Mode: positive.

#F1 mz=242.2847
Strong (over 40%): 242.2847 [C16H36N+ (precursor)]
Medium (10 to 40%): 57.0705 [C4H9+] 71.0860 [C5H11+] 73.0109
Weak (up to 10%): 130.1591 [C8H20N+] 142.0691 190.0327
Annotation: The ion is C16H36N+. (p = 1.00). RT = 142 s

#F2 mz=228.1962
Strong (over 40%): 95.0857 [C7H11+] 109.1014 [C8H13+] 175.1485 [C13H19+ (2 H2O + NH3 lost)]
Medium (10 to 40%): 55.0548 [C4H7+] 67.0547 [C5H7+] 69.0703 [C5H9+] 81.0702 [C6H9+] 83.0858 [C6H11+] 97.1016 [C7H13+] 119.0857 [C9H11+] 133.1013 [C10H13+ (C3H13NO2 lost)] 193.1593 [C13H21O+ (H2O + NH3 lost)] 210.1860 [C13H24NO+ (H2O lost)]
Weak (up to 10%): 93.0700 [C7H9+] 97.0650 [C6H9O+] 107.0859 [C8H11+] 111.0806 [C7H11O+] 135.1169 [C10H15+ (C3H11NO2 lost)] 137.0966 147.1169 [C11H15+ (C2H11NO2 lost)] 151.1482 [C11H19+ (C2H7NO2 lost)] 211.1696 [C13H23O2+ (NH3 lost)]
Annotation: The ion is C13H26NO2+. Class: Fatty Acyls. (p = 1.00). RT = 139 s

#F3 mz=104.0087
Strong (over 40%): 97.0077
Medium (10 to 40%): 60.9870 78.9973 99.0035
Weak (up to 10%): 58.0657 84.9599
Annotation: Unknown. RT = 466 s

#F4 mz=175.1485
Strong (over 40%): 119.0858 [C9H11+ (C4H8 lost)] 175.1485 [C13H19+ (precursor)]
Medium (10 to 40%): 81.0702 [C6H9+ (C7H10 lost)] 91.0545 [C7H7+ (C6H12 lost)] 93.0701 [C7H9+ (C6H10 lost)] 95.0858 [C7H11+ (C6H8 lost)] 105.0700 [C8H9+ (C5H10 lost)] 133.1012 [C10H13+ (C3H6 lost)] 147.1172 [C11H15+ (C2H4 lost)]
Weak (up to 10%): 57.9327 67.0547 [C5H7+] 73.0451 79.0546 [C6H7+ (C7H12 lost)] 92.9007 107.0857 [C8H11+ (C5H8 lost)] 131.0858 [C10H11+ (C3H8 lost)] 134.1048 151.9383
Annotation: The ion is C13H19+. Possibly formed in the source. (p = 1.00) Possibly an in-source product of F2. RT = 138 s

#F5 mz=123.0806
Strong (over 40%): 123.0806 [C8H11O+ (precursor)]
Weak (up to 10%): 55.0548 [C4H7+ (C4H4O lost)] 67.0547 [C5H7+ (C3H4O lost)] 74.1090 81.0702 [C6H9+ (C2H2O lost)] 83.0605 95.0856 [C7H11+ (CO lost)]
Annotation: Ion C8H11O+, likely [M+H]+ of C8H10O; structure open. (p = 0.95). RT = 183 s.
Structure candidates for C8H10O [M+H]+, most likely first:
2-Phenylethanol, OCCc1ccccc1 (17%)
4-Ethylphenol, CCc1ccc(O)cc1 (6%)
2,6-Xylenol, Cc1cccc(C)c1O (5%)
2-Methylbenzyl alcohol, Cc1ccccc1CO (4%)
3,4-Xylenol, Cc1ccc(O)cc1C (3%)
something else (65%)

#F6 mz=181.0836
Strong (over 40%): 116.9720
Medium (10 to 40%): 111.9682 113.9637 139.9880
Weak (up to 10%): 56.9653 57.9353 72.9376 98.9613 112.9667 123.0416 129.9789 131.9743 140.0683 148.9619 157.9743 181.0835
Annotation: Unknown. RT = 380 s

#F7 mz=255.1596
Strong (over 40%): 195.1382 [C12H19O2+ (C2H4O2 lost)]
Medium (10 to 40%): 57.0704 [C4H9+] 109.1012 [C8H13+] 139.0756 [C8H11O2+] 149.1329 [C11H17+] 151.1480 [C11H19+] 167.1428 [C11H19O+ (C3H4O3 lost)]
Weak (up to 10%): 95.0857 [C7H11+] 100.0759 111.0809 125.0964 [C8H13O+] 135.0806 [C9H11O+] 135.1171 137.0961 [C9H13O+] 151.1124 191.1430 [C13H19O+ (CH2O2 + H2O lost)] 193.1588 [C13H21O+ (CH2O3 lost)] 196.1417 255.1595 [C14H23O4+ (precursor)]
Annotation: Ion C14H23O4+, likely [M+H]+ of C14H22O4; structure open. (p = 0.90). RT = 140 s

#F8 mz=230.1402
Strong (over 40%): 230.1404 [C12H16N5+ (precursor)]
Medium (10 to 40%): 148.0868 [C8H10N3+ (C4H6N2 lost)] 189.1134 [C10H13N4+ (C2H3N lost)]
Weak (up to 10%): 58.0657 [C3H8N+] 66.0344 [C4H4N+] 82.0654 [C5H8N+] 107.0604 [C6H7N2+] 124.0872 [C6H10N3+] 149.0711 160.9421 160.9944 172.0867 [C10H10N3+ (C2H6N2 lost)] 190.0967 190.1151 213.1134 [C12H13N4+ (NH3 lost)]
Annotation: The ion is C12H16N5+. Class: Diazines. (p = 1.00). RT = 350 s

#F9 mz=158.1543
Strong (over 40%): 102.0916 [C5H12NO+ (C4H8 lost)] 158.1543 [C9H20NO+ (precursor)]
Medium (10 to 40%): 57.0704 [C4H9+] 117.9597
Weak (up to 10%): 76.9334 90.9770 116.1071 116.9617 134.9725 135.9700
Annotation: Ion C9H20NO+, likely [M+H]+ of C9H19NO; structure open. (p = 0.91). RT = 140 s

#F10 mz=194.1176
Strong (over 40%): 135.0441 [C8H7O2+ (C3H9N lost)] 194.1165 [C11H16NO2+ (precursor)]
Medium (10 to 40%): 58.0656 [C3H8N+] 135.0918
Weak (up to 10%): 55.9044 59.0272 87.0531 120.9127 136.0767 [C8H10NO+ (C3H6O lost)] 136.0866 152.0819 176.0817
Annotation: Ion C11H16NO2+, likely [M+H]+ of C11H15NO2; structure open. (p = 0.95). RT = 350 s.
Structure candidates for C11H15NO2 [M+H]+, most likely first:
1,3-Benzodioxolylbutanamine, CCC(N)Cc1ccc2c(c1)OCO2 (11%)
CNC(C)Cc1cccc(C(=O)O)c1 (in silico) (5%)
something else (84%)

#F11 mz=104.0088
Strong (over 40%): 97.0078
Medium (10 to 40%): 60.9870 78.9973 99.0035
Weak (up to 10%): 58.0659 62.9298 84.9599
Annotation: Not annotated. RT = 425 s

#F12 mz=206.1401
Strong (over 40%): 59.0609 [C2H7N2+] 107.0605 [C6H7N2+ (C4H9N3 lost)] 124.0871 [C6H10N3+ (C4H6N2 lost)] 148.0870 [C8H10N3+ (C2H6N2 lost)] 165.1136 [C8H13N4+ (C2H3N lost)]
Medium (10 to 40%): 80.9481 83.0605 [C4H7N2+] 166.0982
Weak (up to 10%): 58.0656 [C3H8N+] 66.0344 [C4H4N+] 123.0442 149.0717 149.0907 189.1137 [C10H13N4+ (NH3 lost)] 190.0979 206.1393 [C10H16N5+ (precursor)]
Annotation: The ion is C10H16N5+. (p = 1.00). RT = 353 s

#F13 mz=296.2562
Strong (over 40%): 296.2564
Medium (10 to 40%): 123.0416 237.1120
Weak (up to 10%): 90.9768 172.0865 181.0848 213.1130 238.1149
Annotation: Unknown. RT = 354 s

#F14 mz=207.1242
Strong (over 40%): 124.0871 [C6H10N3+ (C4H5NO lost)] 148.0870 [C8H10N3+ (C2H5NO lost)] 165.1136 [C8H13N4+ (C2H2O lost)]
Medium (10 to 40%): 83.0606 [C4H7N2+] 107.0603 [C6H7N2+] 166.0976 [C8H12N3O+ (C2H3N lost)] 190.0974 [C10H12N3O+ (NH3 lost)] 207.1236 [C10H15N4O+ (precursor)]
Weak (up to 10%): 58.0657 [C3H8N+] 59.0609 [C2H7N2+] 80.9481 84.0447 [C4H6NO+] 125.0709 [C6H9N2O+ (C4H6N2 lost)] 149.0708 149.0903 166.1166 189.1140 [C10H13N4+ (H2O lost)]
Annotation: The ion is C10H15N4O+. (p = 0.99). RT = 351 s

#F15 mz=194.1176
Strong (over 40%): 135.0441 [C8H7O2+ (C3H9N lost)] 194.1178 [C11H16NO2+ (precursor)]
Medium (10 to 40%): 58.0657 [C3H8N+] 84.9599
Weak (up to 10%): 102.9704 107.0491 [C7H7O+ (C4H9NO lost)] 111.9685 129.9789 148.9769 188.9251
Annotation: The ion is C11H16NO2+. (p = 1.00). RT = 381 s.
Structure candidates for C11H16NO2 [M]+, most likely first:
(4-carboxyphenyl)methyl-trimethylazanium, C[N+](C)(C)Cc1ccc(C(=O)O)cc1 (32%)
(3-carboxyphenyl)methyl-trimethylazanium, C[N+](C)(C)Cc1cccc(C(=O)O)c1 (5%)
something else (63%)

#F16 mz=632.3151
Strong (over 40%): 84.0447 [C4H6NO+] 86.0967 [C5H12N+] 102.0552 [C4H8NO2+] 132.1020 [C6H14NO2+] 197.1285 [C10H17N2O2+] 215.1394 [C10H19N2O3+] 243.1345 [C11H19N2O4+]
Medium (10 to 40%): 213.0877 [C9H13N2O4+] 225.1239 [C11H17N2O3+] 241.0827 [C10H13N2O5+] 259.0925 [C10H15N2O6+] 354.1664 [C16H24N3O6+] 372.1768 [C16H26N3O7+]
Weak (up to 10%): 91.8655 129.0662 [C5H9N2O2+] 130.0502 [C5H8NO3+] 141.0662 [C6H9N2O2+] 195.0765 [C9H11N2O3+] 231.0973 [C9H15N2O5+] 244.1369 278.2099 326.1703 [C15H24N3O5+]
Annotation: Ion C27H46N5O12+, likely [M+H]+ of C27H45N5O12; structure open. (p = 0.97). RT = 118 s

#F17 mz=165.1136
Strong (over 40%): 107.0604 [C6H7N2+ (C2H6N2 lost)] 124.0870 [C6H10N3+ (C2H3N lost)] 148.0870 [C8H10N3+ (NH3 lost)] 165.1137 [C8H13N4+ (precursor)]
Medium (10 to 40%): 83.0606 [C4H7N2+ (C4H6N2 lost)]
Weak (up to 10%): 59.0609 [C2H7N2+] 66.0342 [C4H4N+ (C4H9N3 lost)] 125.0711 125.0822 [C5H9N4+ (C3H4 lost)] 149.0919
Annotation: The ion is C8H13N4+. (p = 1.00) Co-elutes with F12, which gives this ion as a fragment: possibly formed in the source. RT = 351 s

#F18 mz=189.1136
Strong (over 40%): 107.0604 [C6H7N2+ (C4H6N2 lost)] 148.0870 [C8H10N3+ (C2H3N lost)] 189.1137 [C10H13N4+ (precursor)]
Weak (up to 10%): 66.0342 [C4H4N+] 147.0914 149.0712 172.0870 [C10H10N3+ (NH3 lost)]
Annotation: The ion is C10H13N4+. Possibly formed in the source. (p = 0.99). RT = 350 s

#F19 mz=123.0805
Strong (over 40%): 123.0805 [C8H11O+ (precursor)]
Weak (up to 10%): 67.0546 [C5H7+ (C3H4O lost)] 79.0547 [C6H7+ (C2H4O lost)] 81.0700 [C6H9+ (C2H2O lost)] 87.0943 95.0855 [C7H11+ (CO lost)] 105.0699 [C8H9+ (H2O lost)]
Annotation: The ion is C8H11O+. (p = 1.00). RT = 278 s

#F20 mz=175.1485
Strong (over 40%): 175.1484 [C13H19+ (precursor)]
Medium (10 to 40%): 81.0701 [C6H9+ (C7H10 lost)] 91.0545 [C7H7+ (C6H12 lost)] 93.0700 [C7H9+ (C6H10 lost)] 105.0699 [C8H9+ (C5H10 lost)] 119.0857 [C9H11+ (C4H8 lost)] 133.1010 [C10H13+ (C3H6 lost)] 147.1169 [C11H15+ (C2H4 lost)]
Weak (up to 10%): 55.0547 [C4H7+] 60.0693 67.0547 [C5H7+] 79.0546 [C6H7+ (C7H12 lost)] 95.0859 [C7H11+ (C6H8 lost)] 107.0860 [C8H11+ (C5H8 lost)] 109.1015 [C8H13+ (C5H6 lost)] 118.0638 130.9659 131.0859 [C10H11+ (C3H8 lost)] 151.9376 157.1014
Annotation: The ion is C13H19+. Possibly formed in the source. (p = 1.00). RT = 618 s

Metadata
Mass spectrometer: Q Exactive
Method: C18 RP, positive, Q Exactive
Run type: blank
Project: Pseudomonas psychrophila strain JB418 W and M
